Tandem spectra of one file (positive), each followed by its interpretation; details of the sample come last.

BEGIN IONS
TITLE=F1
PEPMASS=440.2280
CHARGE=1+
95.086 21 C7H11+
107.086 24 C8H11+
109.065 19 C7H9O+
119.086 22 C9H11+
121.101 20 C9H13+
123.081 19 C8H11O+
159.117 18 C12H15+
173.096 19 C12H13O+
212.201 45 C13H26NO+
229.122 19 C15H17O2+
257.154 18 C17H21O2+
281.153 19 C19H21O2+
285.148 20
299.164 28 C19H23O3+
313.143 19 C19H21O4+
313.180 24 C20H25O3+
317.138 19
327.159 34 C20H23O4+
331.154 24 C19H23O5+
341.175 42 C21H25O4+ (loss of CH9NO4)
345.133 20 C19H21O6+ (loss of C3H13NO2)
345.170 41 C20H25O5+ (loss of C2H9NO3)
355.153 18 C21H23O5+ (loss of CH11NO3)
359.185 56 C21H27O5+ (loss of CH7NO3)
363.184 20
369.169 21 C22H25O5+ (loss of H9NO3)
373.165 28 C21H25O6+ (loss of CH9NO2)
377.154 24
377.199 35
387.178 49
387.226 26 C19H33NO7+•
391.177 36
405.151 30
405.191 100 C22H29O7+ (loss of H2O + NH3)
423.162 33
423.211 44
END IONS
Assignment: Ion formula C22H34NO8+; adduct and structure open. Estimated probability 1.00. Retention 6.9 min.

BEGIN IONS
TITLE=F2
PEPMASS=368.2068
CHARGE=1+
95.049 10 C6H7O+
101.060 73 C5H9O2+
105.070 10 C8H9+
109.065 9 C7H9O+
119.085 10 C9H11+
157.101 10 C12H13+
159.117 9 C12H15+
165.091 18 C10H13O2+
169.086 10 C9H13O3+
185.133 11 C14H17+
187.112 11 C13H15O+
203.107 10 C13H15O2+
217.123 9 C14H17O2+
227.143 9 C16H19O+
231.139 10 C15H19O2+
241.160 10
245.154 13 C16H21O2+
255.138 9 C17H19O2+
259.135 10
259.169 16 C17H23O2+
262.107 23
269.154 16 C18H21O2+ (loss of CH9NO4)
273.149 18 C17H21O3+ (loss of C2H9NO3)
287.164 70 C18H23O3+ (loss of CH7NO3)
291.159 14 C17H23O4+ (loss of C2H7NO2)
301.144 10 C18H21O4+ (loss of CH9NO2)
305.138 14 C17H21O5+ (loss of C2H9NO)
305.175 29 C18H25O4+ (loss of CH5NO2)
315.159 37 C19H23O4+ (loss of 2 H2O + NH3)
319.154 14 C18H23O5+ (loss of CH7NO)
333.133 17
333.170 100 C19H25O5+ (loss of H2O + NH3)
333.205 11
351.143 24
351.181 65 C19H27O6+ (loss of NH3)
368.209 16 precursor
END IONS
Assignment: Likely formula C19H26O6 ([M+NH4]+, ion C19H30NO6+). Estimated probability 0.95. Retention 6.9 min.

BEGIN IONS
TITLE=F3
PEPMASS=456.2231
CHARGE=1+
87.044 17 C4H7O2+
95.049 7 C6H7O+
107.086 8 C8H11+
109.065 8 C7H9O+
121.101 8 C9H13+
123.081 7 C8H11O+
131.070 13 C6H11O3+
159.117 7 C12H15+
161.096 7 C11H13O+
166.044 10
173.096 8 C12H13O+
191.107 9 C12H15O2+
229.183 8
256.206 90 C18H26N+
264.041 8
297.148 8 C19H21O3+
302.015 37
314.212 16 C20H28NO2+
315.159 8 C19H23O4+
329.235 100
343.154 12 C20H23O5+
347.149 7 C19H23O6+
357.169 10 C21H25O5+ (loss of CH9NO4)
361.164 11 C20H25O6+ (loss of C2H9NO3)
375.180 16 C21H27O6+ (loss of CH7NO3)
375.218 7
379.177 9
385.201 7
389.159 14 C21H25O7+ (loss of CH9NO2)
393.194 10
403.168 14
403.221 10 C19H33NO8+•
407.173 13
421.185 29
437.986 9
439.200 10
END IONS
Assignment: Ion formula C22H34NO9+; adduct and structure open. Estimated probability 0.92. Retention 6.9 min.

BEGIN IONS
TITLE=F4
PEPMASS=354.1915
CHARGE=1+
93.070 11 C7H9+
95.086 12 C7H11+
107.086 11 C8H11+
109.101 11 C8H13+
121.101 12 C9H13+
133.101 13 C10H13+
145.102 10 C11H13+
159.117 12 C12H15+
185.132 11 C14H17+
187.148 17 C14H19+
203.106 10 C13H15O2+
205.159 10 C14H21O+
213.128 11 C15H17O+
217.122 12 C14H17O2+
227.143 10 C16H19O+
231.138 16 C15H19O2+
241.123 11 C16H17O2+
245.154 27 C16H21O2+
255.138 13 C17H19O2+ (loss of CH9NO4)
259.133 21 C16H19O3+ (loss of C2H9NO3)
273.149 43 C17H21O3+ (loss of CH7NO3)
273.185 12
277.144 16 C16H21O4+ (loss of C2H7NO2)
287.128 20 C17H19O4+ (loss of CH9NO2)
291.159 45 C17H23O4+ (loss of CH5NO2)
291.194 10
301.144 30 C18H21O4+ (loss of 2 H2O + NH3)
301.180 18
305.139 24 C17H21O5+ (loss of CH7NO)
319.154 92 C18H23O5+ (loss of H2O + NH3)
319.191 28
322.129 12
337.129 10
337.165 100 C18H25O6+ (loss of NH3)
337.202 18
354.192 17 precursor
END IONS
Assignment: Ion formula C18H28NO6+; adduct and structure open. Estimated probability 1.00. Retention 7.0 min.

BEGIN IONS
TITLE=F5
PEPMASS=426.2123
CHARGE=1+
93.070 17 C7H9+
95.049 21 C6H7O+
105.070 16 C8H9+
107.086 17 C8H11+
119.085 15 C9H11+
133.101 17 C10H13+
135.080 18 C9H11O+
151.076 15 C9H11O2+
161.096 16 C11H13O+
173.096 21 C12H13O+
203.106 16 C13H15O2+
243.138 19 C16H19O2+
271.133 23
281.153 15 C19H21O2+
285.148 28 C18H21O3+
299.128 16 C18H19O4+
299.164 22 C19H23O3+
303.159 19 C18H23O4+
313.143 31 C19H21O4+
317.138 18 C18H21O5+
317.175 18 C19H25O4+
327.159 25 C20H23O4+ (loss of CH9NO4)
327.195 17
331.154 38 C19H23O5+ (loss of C2H9NO3)
341.138 16 C20H21O5+ (loss of CH11NO3)
345.170 46 C20H25O5+ (loss of CH7NO3)
345.206 18
349.164 21 C19H25O6+ (loss of C2H7NO2)
359.149 33 C20H23O6+ (loss of CH9NO2)
363.180 50 C20H27O6+ (loss of CH5NO2)
373.164 44
373.202 33
377.160 37 C20H25O7+ (loss of CH7NO)
391.175 100 C21H27O7+ (loss of H2O + NH3)
391.215 21
409.187 54 C21H29O8+ (loss of NH3)
END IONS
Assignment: Likely formula C21H28O8 ([M+NH4]+, ion C21H32NO8+). Estimated probability 0.97. Retention 7.0 min.

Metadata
Source given for the study: Ocean Environmental Samples
MS platform: Q Exactive
Method: Q Exactive LC-MS
Data set: 220420 PlumesBlooms EnvMetabOrbi
Repository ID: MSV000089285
